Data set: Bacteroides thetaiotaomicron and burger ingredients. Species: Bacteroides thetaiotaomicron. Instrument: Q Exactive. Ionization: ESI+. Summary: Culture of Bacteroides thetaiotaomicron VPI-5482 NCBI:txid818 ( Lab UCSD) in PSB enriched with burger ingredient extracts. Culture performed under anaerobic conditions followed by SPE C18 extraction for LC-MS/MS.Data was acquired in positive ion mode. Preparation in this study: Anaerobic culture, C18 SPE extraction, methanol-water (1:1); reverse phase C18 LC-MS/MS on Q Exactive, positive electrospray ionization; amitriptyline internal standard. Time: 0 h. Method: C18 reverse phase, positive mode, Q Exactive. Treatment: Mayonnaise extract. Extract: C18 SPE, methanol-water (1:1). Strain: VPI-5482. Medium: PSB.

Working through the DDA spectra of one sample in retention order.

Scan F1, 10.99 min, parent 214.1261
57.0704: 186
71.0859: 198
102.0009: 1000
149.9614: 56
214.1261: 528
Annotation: Best structure, with high confidence: Octhilinone, CCCCCCCCn1sccc1=O (C11H19NOS, [M+H]+). Confidence 0.97.
Peaks:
57.0704 C4H9+ (piece *CCCC)
71.0859 C5H11+ (piece *CCCCC)
102.0009 C3H4NOS+
214.1261 precursor
Structure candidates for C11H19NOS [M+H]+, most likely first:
Octhilinone, CCCCCCCCn1sccc1=O (97%)
other (3%)

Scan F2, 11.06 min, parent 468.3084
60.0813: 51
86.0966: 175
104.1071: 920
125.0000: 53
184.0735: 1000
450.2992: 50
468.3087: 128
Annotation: Lipid: LPC 14:0 (C22H46NO7P, [M+H]+).
Peaks:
60.0813 C3H10N+
86.0966 C5H12N+
104.1071 C5H14NO+
125.0000 C2H6O4P+
184.0735 C5H15NO4P+
450.2992 C22H45NO6P+
468.3087 precursor

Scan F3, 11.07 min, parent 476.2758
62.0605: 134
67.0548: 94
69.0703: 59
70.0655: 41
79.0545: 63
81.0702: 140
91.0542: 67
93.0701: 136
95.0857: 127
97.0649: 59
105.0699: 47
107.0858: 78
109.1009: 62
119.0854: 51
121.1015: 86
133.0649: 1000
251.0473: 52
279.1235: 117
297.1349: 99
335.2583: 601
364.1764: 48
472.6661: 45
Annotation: [M+H]+ of LPE 18:3, C23H42NO7P (rule-based lipid annotation).
Peaks:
62.0605 C2H8NO+
67.0548 C5H7+
69.0703 C5H9+
70.0655 C4H8N+
79.0545 C6H7+
81.0702 C6H9+
91.0542 C7H7+
93.0701 C7H9+
95.0857 C7H11+
97.0649 C6H9O+
105.0699 C8H9+
107.0858 C8H11+
109.1009 C8H13+
119.0854 C9H11+
121.1015 C9H13+
133.0649 C9H9O+
251.0473 C12H12O4P+
335.2583 C21H35O3+

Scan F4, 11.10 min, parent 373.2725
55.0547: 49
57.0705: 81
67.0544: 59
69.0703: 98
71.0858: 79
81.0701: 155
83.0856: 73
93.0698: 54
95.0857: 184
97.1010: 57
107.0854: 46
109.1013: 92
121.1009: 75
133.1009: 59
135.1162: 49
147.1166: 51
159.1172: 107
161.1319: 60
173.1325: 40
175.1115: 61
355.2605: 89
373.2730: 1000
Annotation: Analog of FA 18:2;O; mass difference +76.0313, +C6H4. So [M+H]+ of C24H36O3. The scaffold is a hypothesis.
Peaks:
55.0547 C4H7+
57.0705 C4H9+
67.0544 C5H7+
69.0703 C5H9+
71.0858 C5H11+
81.0701 C6H9+
83.0856 C6H11+
93.0698 C7H9+
95.0857 C7H11+
97.1010 C7H13+
107.0854 C8H11+
109.1013 C8H13+
121.1009 C9H13+
133.1009 C10H13+
135.1162 C10H15+
147.1166 C11H15+
159.1172 C12H15+
161.1319 C12H17+
173.1325 C13H17+
175.1115 C12H15O+
373.2730 precursor

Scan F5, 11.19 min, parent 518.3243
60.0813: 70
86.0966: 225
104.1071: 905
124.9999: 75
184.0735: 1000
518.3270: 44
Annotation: Lipid: LPC 18:3 (C26H48NO7P, [M+H]+).
Peaks:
60.0813 C3H10N+
86.0966 C5H12N+
104.1071 C5H14NO+
124.9999 C2H6O4P+
184.0735 C5H15NO4P+
518.3270 precursor
